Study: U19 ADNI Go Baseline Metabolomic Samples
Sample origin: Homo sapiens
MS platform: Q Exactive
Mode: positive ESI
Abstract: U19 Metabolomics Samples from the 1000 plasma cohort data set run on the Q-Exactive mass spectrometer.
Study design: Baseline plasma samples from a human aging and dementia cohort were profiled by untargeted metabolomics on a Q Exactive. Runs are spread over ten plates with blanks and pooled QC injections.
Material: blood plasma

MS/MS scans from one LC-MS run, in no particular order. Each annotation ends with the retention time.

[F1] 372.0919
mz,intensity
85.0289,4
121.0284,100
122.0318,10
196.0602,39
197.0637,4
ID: Ion C15H18NO10+, likely [M+H]+ of C15H17NO10; structure open. RT = 62 s.
Peak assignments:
  m/z 196.0602 C9H10NO4+
  m/z 121.0284 C7H5O2+
  m/z 85.0289 C4H5O2+
Ranked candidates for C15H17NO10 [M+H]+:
  18% O=C(O)CNC(=O)c1ccccc1OC1OC(C(=O)O)C(O)C(O)C1O
  14% O=C(O)CNC(=O)c1ccc(OC2OC(C(=O)O)C(O)C(O)C2O)cc1 (in silico)
  11% salicyluric beta-glucuronide, O=C(CNC(=O)c1ccccc1O)OC1OC(C(=O)O)C(O)C(O)C1O
  3% O=C(O)CNC(=O)c1cccc(OC2OC(C(=O)O)C(O)C(O)C2O)c1
  54% not listed

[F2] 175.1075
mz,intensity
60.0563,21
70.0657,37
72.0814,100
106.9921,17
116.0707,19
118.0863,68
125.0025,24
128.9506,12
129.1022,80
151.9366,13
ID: The ion is C7H15N2O3+. Likely class: Carboxylic acids and derivatives. May be an in-source fragment. RT = 22 s.
Peak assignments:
  m/z 129.1022 C6H13N2O+ (loss of CH2O2)
  m/z 118.0863 C5H12NO2+ (loss of C2H3NO)
  m/z 116.0707 C5H10NO2+ (loss of C2H5NO)
  m/z 72.0814 C4H10N+
  m/z 70.0657 C4H8N+

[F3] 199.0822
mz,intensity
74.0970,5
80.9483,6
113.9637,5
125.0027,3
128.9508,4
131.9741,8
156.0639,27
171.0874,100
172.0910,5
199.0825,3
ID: Ion C7H11N4O3+, likely [M+H]+ of C7H10N4O3; structure open. RT = 21 s.
Peak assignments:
  m/z 199.0825 C7H11N4O3+ precursor
  m/z 171.0874 C6H11N4O2+ (loss of CO)
  m/z 156.0639 C5H8N4O2+•
Ranked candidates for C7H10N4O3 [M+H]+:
  11% 6-Amino-5-(N-methylformylamino)-1-methyluracil, CN(C=O)c1c(N)n(C)c(=O)[nH]c1=O
  89% not listed

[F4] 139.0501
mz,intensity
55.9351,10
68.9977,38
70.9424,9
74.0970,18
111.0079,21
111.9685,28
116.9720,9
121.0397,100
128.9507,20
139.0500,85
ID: Ion C6H7N2O2+, likely [M+H]+ of C6H6N2O2; structure open. RT = 20 s.
Peak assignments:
  m/z 139.0500 C6H7N2O2+ precursor
  m/z 121.0397 C6H5N2O+ (loss of H2O)
  m/z 68.9977 C3HO2+ (loss of C3H6N2)

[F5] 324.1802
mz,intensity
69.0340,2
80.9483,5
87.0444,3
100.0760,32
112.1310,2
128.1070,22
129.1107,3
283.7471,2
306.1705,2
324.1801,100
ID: Ion C17H26NO5+, likely [M+H]+ of C17H25NO5; structure open. RT = 154 s.
Peak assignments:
  m/z 324.1801 C17H26NO5+ precursor
  m/z 306.1705 C17H24NO4+ (loss of H2O)
  m/z 128.1070 C7H14NO+
  m/z 100.0760 C5H10NO+
  m/z 87.0444 C4H7O2+
  m/z 69.0340 C4H5O+
